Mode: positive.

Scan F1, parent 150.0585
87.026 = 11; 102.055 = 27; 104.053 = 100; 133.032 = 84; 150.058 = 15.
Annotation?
Methionine, CSCCC(N)C(=O)O; C5H11NO2S, [M+H]+. No standard was run. Retention 0.6 min.
Structure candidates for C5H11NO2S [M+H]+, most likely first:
  Methionine, CSCCC(N)C(=O)O (91%)
  other (9%)
Peak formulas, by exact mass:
  87.026 C4H7S+ loss of CH5NO2
  102.055 C4H8NO2+ loss of CH4S
  104.053 C4H10NS+ loss of CH2O2
  133.032 C5H9O2S+ loss of NH3
  150.058 C5H12NO2S+ precursor

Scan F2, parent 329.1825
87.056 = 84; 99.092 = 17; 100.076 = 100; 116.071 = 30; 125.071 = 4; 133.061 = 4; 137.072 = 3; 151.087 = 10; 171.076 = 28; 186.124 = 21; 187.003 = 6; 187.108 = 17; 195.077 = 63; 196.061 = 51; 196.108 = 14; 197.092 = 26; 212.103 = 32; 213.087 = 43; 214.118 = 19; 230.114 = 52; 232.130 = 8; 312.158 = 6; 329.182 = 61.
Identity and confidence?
Likely formula C14H24N4O5 ([M+H]+, ion C14H25N4O5+). Retention 0.6 min.
Structure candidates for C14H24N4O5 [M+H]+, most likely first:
  Val-Asn-Pro, CC(C)C(N)C(=O)NC(CC(N)=O)C(=O)N1CCCC1C(=O)O (15%)
  NCCCCC(=O)NC(CC(N)=O)C(=O)N1CCCC1C(=O)O (in silico) (8%)
  other (77%)
Peak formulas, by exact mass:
  87.056 C3H7N2O+
  99.092 C5H11N2+
  100.076 C5H10NO+
  116.071 C5H10NO2+
  125.071 C6H9N2O+
  133.061 C4H9N2O3+
  151.087 C8H11N2O+
  171.076 C7H11N2O3+
  186.124 C8H16N3O2+
  187.108 C8H15N2O3+
  195.077 C9H11N2O3+
  196.061 C9H10NO4+
  196.108 C9H14N3O2+
  197.092 C9H13N2O3+
  212.103 C9H14N3O3+
  213.087 C9H13N2O4+
  214.118 C9H16N3O3+
  230.114 C9H16N3O4+ loss of C5H9NO
  329.182 C14H25N4O5+ precursor

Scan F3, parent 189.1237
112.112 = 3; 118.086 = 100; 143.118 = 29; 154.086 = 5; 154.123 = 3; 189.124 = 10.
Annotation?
Likely formula C8H16N2O3 ([M+H]+, ion C8H17N2O3+). Retention 0.6 min.
Structure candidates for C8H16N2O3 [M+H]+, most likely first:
  Ala-Val, CC(N)C(=O)NC(C(=O)O)C(C)C (17%)
  other (83%)
Peak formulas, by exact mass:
  118.086 C5H12NO2+ loss of C3H5NO
  143.118 C7H15N2O+ loss of CH2O2
  154.086 C8H12NO2+ loss of H2O + NH3
  189.124 C8H17N2O3+ precursor

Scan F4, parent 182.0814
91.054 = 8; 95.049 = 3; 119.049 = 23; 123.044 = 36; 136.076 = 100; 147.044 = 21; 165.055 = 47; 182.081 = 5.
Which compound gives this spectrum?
[M+H]+, C9H11NO3, NC(Cc1ccc(O)cc1)C(=O)O, Tyrosine [level 2]. Retention 0.6 min.
Peak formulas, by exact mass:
  91.054 C7H7+ loss of C2H5NO3
  95.049 C6H7O+ loss of C3H5NO2
  119.049 C8H7O+ loss of CH5NO2
  123.044 C7H7O2+ loss of C2H5NO
  136.076 C8H10NO+ loss of CH2O2
  147.044 C9H7O2+ loss of H2O + NH3
  165.055 C9H9O3+ loss of NH3
  182.081 C9H12NO3+ precursor

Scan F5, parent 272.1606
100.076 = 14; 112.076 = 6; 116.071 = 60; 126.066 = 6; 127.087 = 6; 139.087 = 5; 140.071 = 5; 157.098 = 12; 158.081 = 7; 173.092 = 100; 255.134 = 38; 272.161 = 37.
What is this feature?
Likely formula C12H21N3O4 ([M+H]+, ion C12H22N3O4+). Class: Carboxylic acids and derivatives. Retention 0.6 min.
Peak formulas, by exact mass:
  100.076 C5H10NO+
  112.076 C6H10NO+
  116.071 C5H10NO2+
  126.066 C5H8N3O+
  127.087 C6H11N2O+
  139.087 C7H11N2O+
  140.071 C7H10NO2+
  157.098 C7H13N2O2+
  158.081 C7H12NO3+
  173.092 C7H13N2O3+ loss of C5H9NO
  255.134 C12H19N2O4+ loss of NH3
  272.161 C12H22N3O4+ precursor

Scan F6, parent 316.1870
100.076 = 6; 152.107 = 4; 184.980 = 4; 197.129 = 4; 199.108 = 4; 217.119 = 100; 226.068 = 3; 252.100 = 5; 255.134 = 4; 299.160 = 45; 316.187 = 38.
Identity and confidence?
Likely formula C14H25N3O5 ([M+H]+, ion C14H26N3O5+). Retention 0.6 min.
Peak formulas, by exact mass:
  100.076 C5H10NO+
  197.129 C10H17N2O2+
  217.119 C9H17N2O4+ loss of C5H9NO
  299.160 C14H23N2O5+ loss of NH3
  316.187 C14H26N3O5+ precursor

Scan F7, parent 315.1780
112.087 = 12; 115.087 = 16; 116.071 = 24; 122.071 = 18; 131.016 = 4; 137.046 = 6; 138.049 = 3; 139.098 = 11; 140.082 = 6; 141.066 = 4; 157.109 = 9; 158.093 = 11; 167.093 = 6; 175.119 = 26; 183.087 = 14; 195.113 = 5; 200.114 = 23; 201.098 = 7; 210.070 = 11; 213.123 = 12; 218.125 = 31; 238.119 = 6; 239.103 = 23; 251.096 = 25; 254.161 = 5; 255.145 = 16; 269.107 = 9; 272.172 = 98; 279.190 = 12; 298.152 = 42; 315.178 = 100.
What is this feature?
Likely formula C12H22N6O4 ([M+H]+, ion C12H23N6O4+). Retention 0.7 min.
Peak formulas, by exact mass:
  112.087 C5H10N3+
  115.087 C5H11N2O+
  116.071 C5H10NO2+
  122.071 C6H8N3+
  137.046 C5H5N4O+
  139.098 C6H11N4+
  140.082 C6H10N3O+
  157.109 C6H13N4O+
  158.093 C6H12N3O2+
  167.093 C7H11N4O+
  175.119 C6H15N4O2+
  183.087 C7H11N4O2+
  195.113 C10H15N2O2+
  200.114 C7H14N5O2+
  201.098 C7H13N4O3+
  213.123 C10H17N2O3+
  218.125 C7H16N5O3+ loss of C5H7NO
  238.119 C11H16N3O3+ loss of CH7N3O
  254.161 C11H20N5O2+ loss of CH3NO2
  255.145 C11H19N4O3+ loss of CH4N2O
  272.172 C11H22N5O3+ loss of HNCO
  298.152 C12H20N5O4+ loss of NH3
  315.178 C12H23N6O4+ precursor

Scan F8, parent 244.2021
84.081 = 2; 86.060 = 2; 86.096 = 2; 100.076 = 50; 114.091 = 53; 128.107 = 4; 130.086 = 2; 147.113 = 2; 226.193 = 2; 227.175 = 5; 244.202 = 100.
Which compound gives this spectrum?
The ion is C12H26N3O2+. Class: Carboxylic acids and derivatives. Retention 0.7 min.
Peak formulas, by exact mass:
  86.096 C5H12N+
  100.076 C5H10NO+
  114.091 C6H12NO+
  128.107 C7H14NO+
  226.193 C12H24N3O+ loss of H2O
  227.175 C12H23N2O2+ loss of NH3
  244.202 C12H26N3O2+ precursor

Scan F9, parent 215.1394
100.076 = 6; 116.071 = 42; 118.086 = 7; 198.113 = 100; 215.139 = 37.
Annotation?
Likely formula C10H18N2O3 ([M+H]+, ion C10H19N2O3+). Retention 0.7 min.
Peak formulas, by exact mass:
  100.076 C5H10NO+
  116.071 C5H10NO2+ loss of C5H9NO
  118.086 C5H12NO2+ loss of C5H7NO
  198.113 C10H16NO3+ loss of NH3
  215.139 C10H19N2O3+ precursor

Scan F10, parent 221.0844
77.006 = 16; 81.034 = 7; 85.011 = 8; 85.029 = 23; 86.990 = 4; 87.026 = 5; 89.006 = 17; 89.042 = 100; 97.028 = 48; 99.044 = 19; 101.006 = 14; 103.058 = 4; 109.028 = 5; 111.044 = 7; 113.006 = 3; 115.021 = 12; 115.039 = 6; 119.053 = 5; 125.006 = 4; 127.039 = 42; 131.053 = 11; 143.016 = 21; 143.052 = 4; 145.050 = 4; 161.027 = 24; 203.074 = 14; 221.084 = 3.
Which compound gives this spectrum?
The ion is C9H17O4S+. Class: Organooxygen compounds. Retention 0.8 min.
Peak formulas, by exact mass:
  77.006 C2H5OS+
  81.034 C5H5O+
  85.011 C4H5S+
  85.029 C4H5O2+
  87.026 C4H7S+
  89.006 C3H5OS+
  89.042 C4H9S+
  97.028 C5H5O2+
  99.044 C5H7O2+
  101.006 C4H5OS+
  109.028 C6H5O2+
  111.044 C6H7O2+
  115.021 C5H7OS+
  115.039 C5H7O3+
  119.053 C5H11OS+
  125.006 C6H5OS+ loss of C3H12O3
  127.039 C6H7O3+ loss of C3H10OS
  131.053 C6H11OS+ loss of C3H6O3
  143.016 C6H7O2S+ loss of C3H10O2
  143.052 C7H11OS+ loss of C2H6O3
  145.050 C6H9O4+ loss of C3H8S
  161.027 C6H9O3S+ loss of C3H8O
  203.074 C9H15O3S+ loss of H2O
  221.084 C9H17O4S+ precursor

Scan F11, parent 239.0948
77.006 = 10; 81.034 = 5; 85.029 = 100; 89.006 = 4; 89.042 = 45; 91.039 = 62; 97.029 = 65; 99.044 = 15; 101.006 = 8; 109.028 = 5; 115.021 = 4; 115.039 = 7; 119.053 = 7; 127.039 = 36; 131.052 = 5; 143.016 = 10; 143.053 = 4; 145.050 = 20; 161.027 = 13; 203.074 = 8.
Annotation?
The ion is C9H19O5S+. Retention 0.9 min.
Peak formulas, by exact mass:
  77.006 C2H5OS+
  81.034 C5H5O+
  85.029 C4H5O2+
  89.006 C3H5OS+
  89.042 C4H9S+
  91.039 C3H7O3+
  97.029 C5H5O2+
  99.044 C5H7O2+
  101.006 C4H5OS+
  109.028 C6H5O2+
  115.021 C5H7OS+
  115.039 C5H7O3+
  119.053 C5H11OS+
  127.039 C6H7O3+
  131.052 C6H11OS+
  143.016 C6H7O2S+ loss of C3H12O3
  145.050 C6H9O4+ loss of C3H10OS
  161.027 C6H9O3S+ loss of C3H10O2
  203.074 C9H15O3S+ loss of 2 H2O

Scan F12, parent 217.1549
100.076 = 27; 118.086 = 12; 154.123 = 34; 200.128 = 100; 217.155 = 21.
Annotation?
Likely formula C10H20N2O3 ([M+H]+, ion C10H21N2O3+). Retention 0.9 min.
Structure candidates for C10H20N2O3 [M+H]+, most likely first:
  2-(5-aminopentanoylamino)-3-methylbutanoic acid, CC(C)C(NC(=O)CCCCN)C(=O)O (15%)
  other (85%)
Peak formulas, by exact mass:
  100.076 C5H10NO+
  118.086 C5H12NO2+ loss of C5H9NO
  154.123 C9H16NO+ loss of CH5NO2
  200.128 C10H18NO3+ loss of NH3
  217.155 C10H21N2O3+ precursor

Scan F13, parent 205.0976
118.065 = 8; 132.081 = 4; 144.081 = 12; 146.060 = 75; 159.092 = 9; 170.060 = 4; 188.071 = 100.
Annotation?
Neutral formula C11H12N2O2 ([M+H]+); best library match Tryptophan, SMILES NC(Cc1c[nH]c2ccccc12)C(=O)O. The spectrum does not separate it from O=C(O)CNCc1c[nH]c2ccccc12. Retention 1.8 min.
Peak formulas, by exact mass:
  118.065 C8H8N+ loss of C3H5NO2
  132.081 C9H10N+ loss of C2H3NO2
  144.081 C10H10N+ loss of CH3NO2
  146.060 C9H8NO+ loss of C2H5NO
  159.092 C10H11N2+ loss of CH2O2
  170.060 C11H8NO+ loss of H2O + NH3
  188.071 C11H10NO2+ loss of NH3

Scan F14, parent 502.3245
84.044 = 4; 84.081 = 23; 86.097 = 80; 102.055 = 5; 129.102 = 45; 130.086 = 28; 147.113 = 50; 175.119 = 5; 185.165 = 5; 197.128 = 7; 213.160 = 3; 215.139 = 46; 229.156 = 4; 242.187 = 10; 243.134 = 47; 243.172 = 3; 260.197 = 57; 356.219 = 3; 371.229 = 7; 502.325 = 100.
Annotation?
Likely formula C23H43N5O7 ([M+H]+, ion C23H44N5O7+). Retention 2.0 min.
Peak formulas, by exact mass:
  84.044 C4H6NO+
  84.081 C5H10N+
  86.097 C5H12N+
  102.055 C4H8NO2+
  129.102 C6H13N2O+
  130.086 C6H12NO2+
  147.113 C6H15N2O2+
  175.119 C6H15N4O2+
  185.165 C10H21N2O+
  197.128 C10H17N2O2+
  215.139 C10H19N2O3+
  229.156 C11H21N2O3+
  242.187 C12H24N3O2+
  243.134 C11H19N2O4+
  260.197 C12H26N3O3+
  371.229 C17H31N4O5+
  502.325 C23H44N5O7+ precursor

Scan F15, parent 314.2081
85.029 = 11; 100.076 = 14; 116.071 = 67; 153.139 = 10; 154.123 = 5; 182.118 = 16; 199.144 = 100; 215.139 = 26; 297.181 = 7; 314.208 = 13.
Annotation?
The ion is C15H28N3O4+. Retention 2.0 min.
Peak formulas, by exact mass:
  85.029 C4H5O2+
  100.076 C5H10NO+
  116.071 C5H10NO2+
  153.139 C9H17N2+
  154.123 C9H16NO+
  182.118 C10H16NO2+
  199.144 C10H19N2O2+
  215.139 C10H19N2O3+ loss of C5H9NO
  297.181 C15H25N2O4+ loss of NH3
  314.208 C15H28N3O4+ precursor

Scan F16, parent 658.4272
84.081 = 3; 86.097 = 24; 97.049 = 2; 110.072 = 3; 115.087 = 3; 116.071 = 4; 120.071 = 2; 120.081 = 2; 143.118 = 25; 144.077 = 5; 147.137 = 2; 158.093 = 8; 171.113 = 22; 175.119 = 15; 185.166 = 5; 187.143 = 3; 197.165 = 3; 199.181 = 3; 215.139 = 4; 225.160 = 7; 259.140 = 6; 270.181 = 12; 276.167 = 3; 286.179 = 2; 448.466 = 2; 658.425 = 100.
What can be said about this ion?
Likely formula C29H55N9O8 ([M+H]+, ion C29H56N9O8+). Retention 2.0 min.
Peak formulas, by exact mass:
  84.081 C5H10N+
  86.097 C5H12N+
  110.072 C5H8N3+
  115.087 C5H11N2O+
  116.071 C5H10NO2+
  120.081 C8H10N+
  143.118 C7H15N2O+
  144.077 C5H10N3O2+
  158.093 C6H12N3O2+
  171.113 C8H15N2O2+
  175.119 C6H15N4O2+
  185.166 C10H21N2O+
  197.165 C11H21N2O+
  199.181 C11H23N2O+
  215.139 C10H19N2O3+
  225.160 C12H21N2O2+
  259.140 C10H19N4O4+
  270.181 C13H24N3O3+
  658.425 C29H56N9O8+ precursor

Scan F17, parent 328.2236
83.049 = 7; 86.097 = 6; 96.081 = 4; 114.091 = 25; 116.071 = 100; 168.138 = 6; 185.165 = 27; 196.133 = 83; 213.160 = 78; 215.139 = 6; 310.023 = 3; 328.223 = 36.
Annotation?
Likely formula C16H29N3O4 ([M+H]+, ion C16H30N3O4+). Retention 2.1 min.
Structure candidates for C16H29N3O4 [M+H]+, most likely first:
  CC(C)C(NC(=O)CCCCCN)C(=O)N1CCCC1C(=O)O (in silico) (7%)
  Leu-Val-Pro, CC(C)CC(N)C(=O)NC(C(=O)N1CCCC1C(=O)O)C(C)C (4%)
  other (89%)
Peak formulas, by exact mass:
  83.049 C5H7O+
  86.097 C5H12N+
  114.091 C6H12NO+
  116.071 C5H10NO2+
  168.138 C10H18NO+
  185.165 C10H21N2O+
  196.133 C11H18NO2+
  213.160 C11H21N2O2+
  215.139 C10H19N2O3+
  328.223 C16H30N3O4+ precursor

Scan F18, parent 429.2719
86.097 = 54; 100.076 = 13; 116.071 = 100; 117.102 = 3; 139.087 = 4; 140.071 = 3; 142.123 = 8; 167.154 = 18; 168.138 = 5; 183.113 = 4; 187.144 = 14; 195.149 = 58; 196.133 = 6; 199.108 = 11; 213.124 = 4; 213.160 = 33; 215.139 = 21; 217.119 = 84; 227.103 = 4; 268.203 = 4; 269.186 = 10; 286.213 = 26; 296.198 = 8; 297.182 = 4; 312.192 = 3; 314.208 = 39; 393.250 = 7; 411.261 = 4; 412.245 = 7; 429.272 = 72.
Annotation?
Likely formula C20H36N4O6 ([M+H]+, ion C20H37N4O6+). Retention 2.1 min.
Peak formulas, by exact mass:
  86.097 C5H12N+
  100.076 C5H10NO+
  116.071 C5H10NO2+
  142.123 C8H16NO+
  167.154 C10H19N2+
  168.138 C10H18NO+
  187.144 C9H19N2O2+
  195.149 C11H19N2O+
  196.133 C11H18NO2+
  199.108 C9H15N2O3+
  213.160 C11H21N2O2+
  215.139 C10H19N2O3+
  217.119 C9H17N2O4+
  227.103 C10H15N2O4+
  269.186 C14H25N2O3+
  286.213 C14H28N3O3+
  296.198 C15H26N3O3+
  314.208 C15H28N3O4+
  393.250 C20H33N4O4+ loss of 2 H2O
  411.261 C20H35N4O5+ loss of H2O
  412.245 C20H34N3O6+ loss of NH3
  429.272 C20H37N4O6+ precursor

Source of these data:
Organism: Mus musculus
Instrument: Q Exactive
Preparation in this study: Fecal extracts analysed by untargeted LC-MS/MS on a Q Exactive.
Run details: treatment: BSH inactive (BSH-); material: feces; medium: high-fat diet
Project: BSH diet mouse fecal QE
Repository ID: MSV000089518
